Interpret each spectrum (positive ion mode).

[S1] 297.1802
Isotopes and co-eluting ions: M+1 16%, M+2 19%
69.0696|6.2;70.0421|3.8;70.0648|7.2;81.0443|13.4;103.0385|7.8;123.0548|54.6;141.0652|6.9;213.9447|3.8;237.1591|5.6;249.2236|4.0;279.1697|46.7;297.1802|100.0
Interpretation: Composition C15H25N2O4+; not identified further. Elutes at 3.2 min. CE 35.
Peak assignments: m/z 69.0696 C5H9+; m/z 70.0648 C4H8N+; m/z 81.0443 C4H5N2+; m/z 103.0385 C4H7O3+; m/z 123.0548 C6H7N2O+; m/z 141.0652 C6H9N2O2+; m/z 237.1591 C13H21N2O2+ loss of C2H4O2; m/z 279.1697 C15H23N2O3+ loss of H2O; m/z 297.1802 C15H25N2O4+ precursor

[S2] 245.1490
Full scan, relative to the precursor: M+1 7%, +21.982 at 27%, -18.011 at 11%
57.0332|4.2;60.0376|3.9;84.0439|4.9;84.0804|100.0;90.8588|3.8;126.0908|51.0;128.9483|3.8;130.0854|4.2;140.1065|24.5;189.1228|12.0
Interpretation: Ion C11H21N2O4+, likely [M+H]+ of C11H20N2O4; structure open. Class: Carboxylic acids and derivatives. Elutes at 3.3 min. CE 35.
Peak assignments: m/z 57.0332 C3H5O+; m/z 84.0439 C4H6NO+; m/z 84.0804 C5H10N+; m/z 126.0908 C7H12NO+; m/z 130.0854 C6H12NO2+; m/z 140.1065 C8H14NO+; m/z 189.1228 C8H17N2O3+ loss of C3H4O
Chance of each structure for C11H20N2O4 [M+H]+: 2-acetamido-6-(propanoylamino)hexanoic acid, CCC(=O)NCCCCC(NC(C)=O)C(=O)O (in silico) (22%); not listed (78%)

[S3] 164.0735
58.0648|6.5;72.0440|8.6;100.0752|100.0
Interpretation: Composition C6H14NO2S+; not identified further. Elutes at 3.6 min. CE 35.
Peak assignments: m/z 58.0648 C3H8N+; m/z 72.0440 C3H6NO+ loss of C3H8OS; m/z 100.0752 C5H10NO+ loss of CH4OS

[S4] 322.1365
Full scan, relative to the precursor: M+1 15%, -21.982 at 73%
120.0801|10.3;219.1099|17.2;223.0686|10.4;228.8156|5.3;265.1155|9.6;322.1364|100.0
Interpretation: Ion C13H21N3NaO5+, likely [M+Na]+ of C13H21N3O5; structure open. Elutes at 3.7 min. CE 35.
Peak assignments: m/z 120.0801 C8H10N+; m/z 219.1099 C10H16N2NaO2+; m/z 223.0686 C8H12N2NaO4+ loss of C5H9NO; m/z 265.1155 C11H18N2NaO4+ loss of C2H3NO; m/z 322.1364 C13H21N3NaO5+ precursor

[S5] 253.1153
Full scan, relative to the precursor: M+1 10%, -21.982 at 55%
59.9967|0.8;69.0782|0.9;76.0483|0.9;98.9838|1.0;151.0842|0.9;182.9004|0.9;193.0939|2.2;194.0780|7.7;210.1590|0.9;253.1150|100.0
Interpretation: Ion C10H18N2NaO4+, likely [M+Na]+ of C10H18N2O4; structure open. Elutes at 3.7 min. CE 35.
Peak assignments: m/z 151.0842 C6H12N2NaO+; m/z 193.0939 C8H14N2NaO2+ loss of C2H4O2; m/z 194.0780 C8H13NNaO3+ loss of C2H5NO; m/z 253.1150 C10H18N2NaO4+ precursor
Chance of each structure for C10H18N2O4 [M+Na]+: N,N'-Diacetyl-lysine, CC(=O)NCCCCC(NC(C)=O)C(=O)O (12%); not listed (88%)

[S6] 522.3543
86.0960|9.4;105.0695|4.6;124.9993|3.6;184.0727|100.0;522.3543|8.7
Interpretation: Composition C26H53NO7P+; not identified further. Class: Glycerophospholipids. Elutes at 3.8 min. CE 35.
Peak assignments: m/z 86.0960 C5H12N+; m/z 105.0695 C8H9+; m/z 184.0727 C5H15NO4P+; m/z 522.3543 C26H53NO7P+ precursor

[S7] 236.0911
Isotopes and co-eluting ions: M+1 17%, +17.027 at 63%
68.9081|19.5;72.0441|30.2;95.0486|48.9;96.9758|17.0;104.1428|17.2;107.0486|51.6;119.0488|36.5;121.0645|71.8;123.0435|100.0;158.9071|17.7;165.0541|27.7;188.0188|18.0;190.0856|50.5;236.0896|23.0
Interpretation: Best ion formula, uncertain: C12H14NO4+. Class: Carboxylic acids and derivatives. Elutes at 3.8 min. CE 35.
Peak assignments: m/z 72.0441 C3H6NO+; m/z 95.0486 C6H7O+; m/z 107.0486 C7H7O+; m/z 119.0488 C8H7O+; m/z 121.0645 C8H9O+; m/z 123.0435 C7H7O2+; m/z 165.0541 C9H9O3+ loss of C3H5NO; m/z 190.0856 C11H12NO2+ loss of CH2O2; m/z 236.0896 C12H14NO4+ precursor
Chance of each structure for C12H13NO4 [M+H]+: O=CC=CNC(Cc1ccc(O)cc1)C(=O)O (in silico) (13%); 3-(4-hydroxyphenyl)-2-(prop-2-enoylamino)propanoic acid, C=CC(=O)NC(Cc1ccc(O)cc1)C(=O)O (7%); not listed (80%)

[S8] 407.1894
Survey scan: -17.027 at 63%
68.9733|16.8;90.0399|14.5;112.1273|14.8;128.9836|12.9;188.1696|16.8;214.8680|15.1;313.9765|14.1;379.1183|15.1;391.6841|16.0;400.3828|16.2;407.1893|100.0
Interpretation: Not annotated. Elutes at 3.9 min. CE 35.

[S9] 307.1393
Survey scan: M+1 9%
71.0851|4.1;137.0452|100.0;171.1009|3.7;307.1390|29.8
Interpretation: Ion C14H19N4O4+, likely [M+H]+ of C14H18N4O4; structure open. Elutes at 4.0 min. CE 35.
Peak assignments: m/z 71.0851 C5H11+; m/z 137.0452 C5H5N4O+; m/z 307.1390 C14H19N4O4+ precursor

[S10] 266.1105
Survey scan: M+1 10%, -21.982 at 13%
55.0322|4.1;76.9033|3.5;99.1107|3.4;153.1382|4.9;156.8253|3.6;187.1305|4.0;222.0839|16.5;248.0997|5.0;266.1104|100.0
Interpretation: Composition C10H17N3NaO4+; not identified further. Another ion of the same compound would help confirm this. Elutes at 4.0 min. CE 35.
Peak assignments: m/z 153.1382 C9H17N2+; m/z 222.0839 C8H13N3NaO3+ loss of C2H4O; m/z 248.0997 C10H15N3NaO3+ loss of H2O; m/z 266.1104 C10H17N3NaO4+ precursor

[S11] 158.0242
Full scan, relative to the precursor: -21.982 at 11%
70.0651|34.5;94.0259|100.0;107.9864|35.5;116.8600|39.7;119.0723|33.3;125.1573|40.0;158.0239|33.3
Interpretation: No annotation. Elutes at 4.1 min. CE 35.

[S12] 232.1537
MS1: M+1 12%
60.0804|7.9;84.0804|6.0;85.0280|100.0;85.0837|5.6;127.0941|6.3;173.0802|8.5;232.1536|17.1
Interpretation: Composition C11H22NO4+; not identified further. Class: Fatty Acyls. Elutes at 4.2 min. CE 35.
Peak assignments: m/z 60.0804 C3H10N+; m/z 84.0804 C5H10N+; m/z 85.0280 C4H5O2+; m/z 173.0802 C8H13O4+ loss of C3H9N; m/z 232.1536 C11H22NO4+ precursor

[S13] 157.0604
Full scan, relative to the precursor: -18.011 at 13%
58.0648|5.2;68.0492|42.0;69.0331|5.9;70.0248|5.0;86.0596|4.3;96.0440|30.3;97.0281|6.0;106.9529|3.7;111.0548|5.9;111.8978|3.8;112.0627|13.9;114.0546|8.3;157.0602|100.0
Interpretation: Ion C6H9N2O3+, likely [M+H]+ of C6H8N2O3; structure open. Elutes at 4.5 min. CE 35.
Peak assignments: m/z 58.0648 C3H8N+ loss of C3HNO3; m/z 68.0492 C4H6N+ loss of C2H3NO3; m/z 69.0331 C4H5O+ loss of C2H4N2O2; m/z 86.0596 C4H8NO+ loss of C2HNO2; m/z 96.0440 C5H6NO+ loss of CH3NO2; m/z 97.0281 C5H5O2+ loss of CH4N2O; m/z 111.0548 C5H7N2O+ loss of CH2O2; m/z 114.0546 C5H8NO2+ loss of HNCO; m/z 157.0602 C6H9N2O3+ precursor
Chance of each structure for C6H8N2O3 [M+H]+: 2-(2-amino-4-methyl-1,3-oxazol-5-yl)acetic acid, Cc1nc(N)oc1CC(=O)O (48%); CC1=NC(=O)NC(C(=O)O)C1 (in silico) (3%); not listed (49%)

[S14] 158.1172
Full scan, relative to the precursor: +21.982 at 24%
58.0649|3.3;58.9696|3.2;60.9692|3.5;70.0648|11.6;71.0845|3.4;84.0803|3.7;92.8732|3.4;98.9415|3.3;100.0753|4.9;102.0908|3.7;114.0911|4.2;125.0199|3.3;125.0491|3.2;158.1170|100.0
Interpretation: Composition C8H16NO2+; not identified further. Elutes at 4.7 min. CE 35.
Peak assignments: m/z 58.0649 C3H8N+; m/z 70.0648 C4H8N+ loss of C4H8O2; m/z 71.0845 C5H11+ loss of C3H5NO2; m/z 84.0803 C5H10N+ loss of C3H6O2; m/z 100.0753 C5H10NO+ loss of C3H6O; m/z 102.0908 C5H12NO+ loss of C3H4O; m/z 114.0911 C6H12NO+ loss of C2H4O; m/z 158.1170 C8H16NO2+ precursor

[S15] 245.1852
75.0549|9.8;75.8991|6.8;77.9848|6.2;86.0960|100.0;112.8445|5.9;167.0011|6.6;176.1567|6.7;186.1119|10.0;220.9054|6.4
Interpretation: Composition C12H25N2O3+; not identified further. Class: Carboxylic acids and derivatives. Elutes at 4.9 min. CE 35.
Peak assignments: m/z 75.0549 C2H7N2O+; m/z 86.0960 C5H12N+; m/z 186.1119 C9H16NO3+ loss of C3H9N
Chance of each structure for C12H24N2O3 [M+H]+: Leucylleucine, CC(C)CC(N)C(=O)NC(CC(C)C)C(=O)O (6%); H-Leu-Ile-OH, CCC(C)C(NC(=O)C(N)CC(C)C)C(=O)O (4%); H-Ile-Leu-OH, CCC(C)C(N)C(=O)NC(CC(C)C)C(=O)O (4%); CCN(CC)CCC(=O)NC(C(=O)O)C(C)C (in silico) (4%); not listed (82%)

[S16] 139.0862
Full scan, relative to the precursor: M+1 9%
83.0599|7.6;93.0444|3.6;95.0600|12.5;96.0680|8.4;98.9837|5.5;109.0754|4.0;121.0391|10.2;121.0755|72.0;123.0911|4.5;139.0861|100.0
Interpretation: Composition C7H11N2O+; not identified further. Elutes at 4.9 min. CE 35.
Peak assignments: m/z 83.0599 C4H7N2+ loss of C3H4O; m/z 93.0444 C5H5N2+ loss of C2H6O; m/z 95.0600 C5H7N2+ loss of C2H4O; m/z 109.0754 C6H9N2+ loss of CH2O; m/z 121.0755 C7H9N2+ loss of H2O; m/z 139.0861 C7H11N2O+ precursor

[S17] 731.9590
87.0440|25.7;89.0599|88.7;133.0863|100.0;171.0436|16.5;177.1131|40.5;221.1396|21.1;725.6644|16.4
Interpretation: No confident match or formula. Elutes at 5.0 min. CE 35.

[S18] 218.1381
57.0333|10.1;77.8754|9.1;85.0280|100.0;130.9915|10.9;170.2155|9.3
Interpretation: Composition C10H20NO4+; not identified further. Elutes at 5.0 min. CE 35.
Peak assignments: m/z 57.0333 C3H5O+; m/z 85.0280 C4H5O2+

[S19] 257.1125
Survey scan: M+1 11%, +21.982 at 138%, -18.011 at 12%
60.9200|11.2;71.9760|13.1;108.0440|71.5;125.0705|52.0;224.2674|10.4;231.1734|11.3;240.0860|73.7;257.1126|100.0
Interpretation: Ion C11H17N2O5+, likely [M+H]+ of C11H16N2O5; structure open. Class: Organooxygen compounds. Elutes at 5.0 min. CE 35.
Peak assignments: m/z 108.0440 C6H6NO+; m/z 125.0705 C6H9N2O+; m/z 240.0860 C11H14NO5+ loss of NH3; m/z 257.1126 C11H17N2O5+ precursor
Chance of each structure for C11H16N2O5 [M+H]+: 1-(beta-Ribofuranosyl)-1,4-dihydronicotinamide, NC(=O)C1=CN(C2OC(CO)C(O)C2O)C=CC1 (47%); O=C(NC1OC(CO)C(O)C1O)C1C=CC=NC1 (3%); not listed (50%)

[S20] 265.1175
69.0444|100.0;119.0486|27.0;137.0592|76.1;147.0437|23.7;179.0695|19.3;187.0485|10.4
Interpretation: Composition C13H17N2O4+; not identified further. Elutes at 5.7 min. CE 35.
Peak assignments: m/z 69.0444 C3H5N2+; m/z 119.0486 C8H7O+; m/z 137.0592 C8H9O2+; m/z 147.0437 C9H7O2+; m/z 179.0695 C10H11O3+ loss of C3H6N2O; m/z 187.0485 C10H7N2O2+ loss of C3H10O2

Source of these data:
Species: Homo sapiens
Instrument: Obitrap ID-X Tribrid
Clinical group: deceased body donor
Method: HILIC, positive ESI, metabolomics
Material: tibial bone
Decomposition stage: Fresh
Time: 2-10 days (fresh, pre-placement)
Data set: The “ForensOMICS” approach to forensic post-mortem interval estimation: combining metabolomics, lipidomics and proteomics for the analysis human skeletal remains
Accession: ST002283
